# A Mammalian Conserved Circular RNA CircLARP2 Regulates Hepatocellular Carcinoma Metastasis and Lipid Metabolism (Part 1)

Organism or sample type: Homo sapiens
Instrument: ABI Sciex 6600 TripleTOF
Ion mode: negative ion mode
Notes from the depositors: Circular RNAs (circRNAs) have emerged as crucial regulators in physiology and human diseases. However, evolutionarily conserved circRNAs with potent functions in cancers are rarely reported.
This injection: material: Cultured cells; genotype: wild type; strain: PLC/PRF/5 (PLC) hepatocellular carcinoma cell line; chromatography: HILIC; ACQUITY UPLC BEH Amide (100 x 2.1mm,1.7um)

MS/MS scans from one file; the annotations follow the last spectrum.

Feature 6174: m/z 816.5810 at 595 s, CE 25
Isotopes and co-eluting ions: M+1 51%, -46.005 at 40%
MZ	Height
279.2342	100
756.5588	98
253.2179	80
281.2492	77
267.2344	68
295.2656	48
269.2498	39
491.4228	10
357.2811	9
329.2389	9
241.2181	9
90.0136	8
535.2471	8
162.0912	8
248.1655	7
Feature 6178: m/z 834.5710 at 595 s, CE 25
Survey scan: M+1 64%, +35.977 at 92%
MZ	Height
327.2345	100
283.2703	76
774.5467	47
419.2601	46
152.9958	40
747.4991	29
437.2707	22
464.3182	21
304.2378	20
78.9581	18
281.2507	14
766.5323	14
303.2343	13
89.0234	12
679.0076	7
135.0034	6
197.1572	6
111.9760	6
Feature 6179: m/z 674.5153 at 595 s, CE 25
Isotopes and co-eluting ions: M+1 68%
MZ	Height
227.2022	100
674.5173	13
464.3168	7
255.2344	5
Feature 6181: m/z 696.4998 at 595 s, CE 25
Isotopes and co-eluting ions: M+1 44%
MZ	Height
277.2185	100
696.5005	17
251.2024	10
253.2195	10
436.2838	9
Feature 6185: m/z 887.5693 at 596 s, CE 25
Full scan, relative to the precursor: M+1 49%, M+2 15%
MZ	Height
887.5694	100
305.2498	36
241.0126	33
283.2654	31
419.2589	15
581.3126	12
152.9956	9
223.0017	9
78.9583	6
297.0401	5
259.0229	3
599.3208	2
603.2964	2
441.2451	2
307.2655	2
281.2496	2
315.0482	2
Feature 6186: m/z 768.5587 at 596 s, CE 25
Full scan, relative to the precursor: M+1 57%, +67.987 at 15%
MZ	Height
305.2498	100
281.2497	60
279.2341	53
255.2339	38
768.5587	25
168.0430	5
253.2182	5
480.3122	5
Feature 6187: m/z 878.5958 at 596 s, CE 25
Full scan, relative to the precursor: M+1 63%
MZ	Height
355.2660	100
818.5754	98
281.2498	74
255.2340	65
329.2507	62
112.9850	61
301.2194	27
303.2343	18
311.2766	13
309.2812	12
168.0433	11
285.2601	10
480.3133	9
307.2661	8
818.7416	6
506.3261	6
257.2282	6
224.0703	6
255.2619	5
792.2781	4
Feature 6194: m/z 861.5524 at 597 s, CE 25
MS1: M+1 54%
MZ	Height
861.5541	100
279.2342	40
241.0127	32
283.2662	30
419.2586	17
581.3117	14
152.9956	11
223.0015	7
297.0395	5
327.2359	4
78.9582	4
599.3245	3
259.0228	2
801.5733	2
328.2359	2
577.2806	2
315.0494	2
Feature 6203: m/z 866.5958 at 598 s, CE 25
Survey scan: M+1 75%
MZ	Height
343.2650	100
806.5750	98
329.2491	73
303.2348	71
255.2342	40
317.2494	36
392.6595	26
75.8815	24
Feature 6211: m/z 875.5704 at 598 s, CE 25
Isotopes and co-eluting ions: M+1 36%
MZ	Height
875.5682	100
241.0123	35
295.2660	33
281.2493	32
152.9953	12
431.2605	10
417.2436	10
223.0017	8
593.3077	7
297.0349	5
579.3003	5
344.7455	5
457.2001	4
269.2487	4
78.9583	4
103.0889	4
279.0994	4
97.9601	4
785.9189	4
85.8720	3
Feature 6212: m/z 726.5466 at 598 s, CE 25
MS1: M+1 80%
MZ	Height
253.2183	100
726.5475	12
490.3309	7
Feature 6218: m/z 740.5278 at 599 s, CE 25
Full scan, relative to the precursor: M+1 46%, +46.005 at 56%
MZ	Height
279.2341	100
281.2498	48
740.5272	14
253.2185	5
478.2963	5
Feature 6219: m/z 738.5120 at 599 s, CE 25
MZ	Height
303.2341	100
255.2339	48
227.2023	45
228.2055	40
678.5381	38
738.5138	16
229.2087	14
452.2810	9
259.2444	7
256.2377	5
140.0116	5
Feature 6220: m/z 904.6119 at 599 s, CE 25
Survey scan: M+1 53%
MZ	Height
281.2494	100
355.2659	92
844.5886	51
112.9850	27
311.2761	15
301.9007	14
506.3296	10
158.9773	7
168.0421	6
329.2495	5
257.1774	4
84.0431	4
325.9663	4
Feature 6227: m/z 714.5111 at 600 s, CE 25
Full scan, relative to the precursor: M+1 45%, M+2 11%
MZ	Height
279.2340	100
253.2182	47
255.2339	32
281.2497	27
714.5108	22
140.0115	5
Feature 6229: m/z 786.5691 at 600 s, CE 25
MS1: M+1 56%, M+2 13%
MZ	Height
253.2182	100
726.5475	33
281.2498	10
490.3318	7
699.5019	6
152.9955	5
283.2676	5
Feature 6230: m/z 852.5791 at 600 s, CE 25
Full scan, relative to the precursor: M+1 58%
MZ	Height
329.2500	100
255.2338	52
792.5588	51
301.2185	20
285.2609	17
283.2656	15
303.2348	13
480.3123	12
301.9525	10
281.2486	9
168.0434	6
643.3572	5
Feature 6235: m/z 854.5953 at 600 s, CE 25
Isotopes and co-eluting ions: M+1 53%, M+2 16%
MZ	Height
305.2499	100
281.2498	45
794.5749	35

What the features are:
6174 (816.5810): Lipid: PC 35:2 (C43H82NO8P, [M+HCOO]-).
Annotated peaks: 756.5588: C42H79NO8P- loss of C2H4O2 | 357.2811: C24H37O2- | 295.2656: C19H35O2- | 281.2492: C18H33O2- | 279.2342: C18H31O2- | 269.2498: C17H33O2- | 267.2344: C17H31O2- | 253.2179: C16H29O2- | 248.1655: C15H22NO2- | 241.2181: C15H29O2-
6178 (834.5710): Composition C47H81NO9P-; not identified further. Class: Glycerophospholipids. Estimated probability 0.95.
Annotated peaks: 774.5467: C45H77NO7P- loss of C2H4O2 | 747.4991: C43H72O8P- loss of C4H9NO | 464.3182: C30H42NO3- | 437.2707: C28H37O4- | 419.2601: C28H35O3- | 327.2345: C22H31O2- | 303.2343: C20H31O2- | 152.9958: C3H6O5P-
6179 (674.5153): Composition C37H73NO7P-; not identified further. Class: Glycerophospholipids. Estimated probability 1.00.
Annotated peaks: 674.5173: precursor | 464.3168: C23H47NO6P- | 255.2344: C16H31O2- | 227.2022: C14H27O2-
6181 (696.4998): C39H71NO7P-; most likely C39H72NO7P as [M-H]-. No structure assigned. Class: Glycerophospholipids. Estimated probability 0.99.
Annotated peaks: 696.5005: precursor | 436.2838: C21H43NO6P- | 277.2185: C18H29O2- | 251.2024: C16H27O2-
6185 (887.5693): [M-H]- of PI 18:0_20:3, C47H85O13P (rule-based lipid annotation).
Annotated peaks: 887.5694: precursor | 603.2964: C29H48O11P- | 599.3208: C27H52O12P- | 581.3126: C27H50O11P- | 441.2451: C30H33O3- | 419.2589: C21H40O6P- | 307.2655: C20H35O2- | 305.2498: C20H33O2- | 283.2654: C18H35O2- | 281.2496: C18H33O2- | 259.0229: C6H12O9P- | 241.0126: C6H10O8P- | 223.0017: C6H8O7P- | 152.9956: C3H6O5P-
6186 (768.5587): Lipid PE 38:3 (C43H80NO8P, [M-H]-); chains and positions are not fixed.
Annotated peaks: 768.5587: precursor | 480.3122: C23H47NO7P- | 305.2498: C20H33O2- | 281.2497: C18H33O2- | 279.2341: C18H31O2- | 255.2339: C16H31O2- | 253.2182: C16H29O2- | 168.0430: C4H11NO4P-
6187 (878.5958): PC 40:6, C48H84NO8P, [M+HCOO]-; phosphatidylcholine by its class-specific fragments.
Annotated peaks: 818.5754: C47H81NO8P- loss of C2H4O2 | 506.3261: C25H49NO7P- | 480.3133: C30H42NO4- | 355.2660: C24H35O2- | 329.2507: C22H33O2- | 309.2812: C20H37O2- | 307.2661: C20H35O2- | 303.2343: C20H31O2- | 285.2601: C21H33- | 281.2498: C18H33O2- | 257.2282: C19H29- | 255.2340: C16H31O2- | 224.0703: C7H15NO5P- | 168.0433: C4H11NO4P-
6194 (861.5524): [M-H]- of PI 18:0_18:2, C45H83O13P (rule-based lipid annotation).
Annotated peaks: 861.5541: precursor | 581.3117: C27H50O11P- | 577.2806: C27H46O11P- | 419.2586: C21H40O6P- | 315.0494: C9H16O10P- | 297.0395: C9H14O9P- | 283.2662: C18H35O2- | 279.2342: C18H31O2- | 259.0228: C6H12O9P- | 241.0127: C6H10O8P- | 223.0015: C6H8O7P- | 152.9956: C3H6O5P-
6203 (866.5958): Fragments are those of a phosphatidylcholine. Mass fits PC 16:0_23:5, C47H84NO8P, as [M+HCOO]-. Chain lengths come from the fragments; sn-positions and double-bond positions are open.
Annotated peaks: 806.5750: C46H81NO8P- loss of C2H4O2 | 343.2650: C23H35O2- | 329.2491: C22H33O2- | 317.2494: C21H33O2- | 303.2348: C20H31O2- | 255.2342: C16H31O2-
6211 (875.5704): PI 18:1_19:1, C46H85O13P, [M-H]-; phosphatidylinositol by its class-specific fragments.
Annotated peaks: 875.5682: precursor | 457.2001: C22H34O8P- | 431.2605: C29H35O3- | 417.2436: C21H38O6P- | 295.2660: C19H35O2- | 281.2493: C18H33O2- | 269.2487: C17H33O2- | 241.0123: C6H10O8P- | 223.0017: C6H8O7P- | 78.9583: O3P-
6212 (726.5466): C41H77NO7P-; most likely C41H78NO7P as [M-H]-. No structure assigned. Class: Glycerophospholipids.
Annotated peaks: 726.5475: precursor | 490.3309: C25H49NO6P- | 253.2183: C16H29O2-
6218 (740.5278): phosphatidylethanolamine; PE 18:1_18:2; C41H76NO8P; [M-H]-. Chain lengths come from the fragments; sn-positions and double-bond positions are open.
Annotated peaks: 740.5272: precursor | 478.2963: C23H45NO7P- | 281.2498: C18H33O2- | 279.2341: C18H31O2- | 253.2185: C16H29O2-
6219 (738.5120): C41H73NO8P-; most likely C41H74NO8P as [M-H]-. No structure assigned. Class: Glycerophospholipids.
Annotated peaks: 738.5138: precursor | 452.2810: C21H43NO7P- | 303.2341: C20H31O2- | 259.2444: C19H31- | 255.2339: C16H31O2- | 227.2023: C14H27O2- | 140.0116: C2H7NO4P-
6220 (904.6119): Fragments are those of a phosphatidylcholine. Mass fits PC 18:1_24:6, C50H86NO8P, as [M+HCOO]-.
Annotated peaks: 844.5886: C49H83NO8P- loss of C2H4O2 | 506.3296: C32H44NO4- | 355.2659: C24H35O2- | 329.2495: C22H33O2- | 311.2761: C23H35- | 281.2494: C18H33O2- | 257.1774: C14H25O4-
6227 (714.5111): phosphatidylethanolamine; PE 34:2; C39H74NO8P; [M-H]-. Only the total of carbons and double bonds is known.
Annotated peaks: 714.5108: precursor | 281.2497: C18H33O2- | 279.2340: C18H31O2- | 255.2339: C16H31O2- | 253.2182: C16H29O2- | 140.0115: C2H7NO4P-
6229 (786.5691): C43H81NO9P-; most likely C42H80NO7P as [M+HCOO]-. No structure assigned. Class: Glycerophospholipids. Estimated probability 0.98.
Annotated peaks: 726.5475: C41H77NO7P- loss of C2H4O2 | 490.3318: C25H49NO6P- | 281.2498: C18H33O2- | 253.2182: C16H29O2- | 152.9955: C3H6O5P-
6230 (852.5791): phosphatidylcholine; PC 16:0_22:5; C46H82NO8P; [M+HCOO]-.
Annotated peaks: 792.5588: C45H79NO8P- loss of C2H4O2 | 480.3123: C23H47NO7P- | 329.2500: C22H33O2- | 303.2348: C20H31O2- | 301.2185: C20H29O2- | 283.2656: C18H35O2- | 281.2486: C18H33O2- | 255.2338: C16H31O2- | 168.0434: C4H11NO4P-
6235 (854.5953): Lipid: PC 18:1_20:3 (C46H84NO8P, [M+HCOO]-).
Annotated peaks: 794.5749: C45H81NO8P- loss of C2H4O2 | 305.2499: C20H33O2- | 281.2498: C18H33O2-
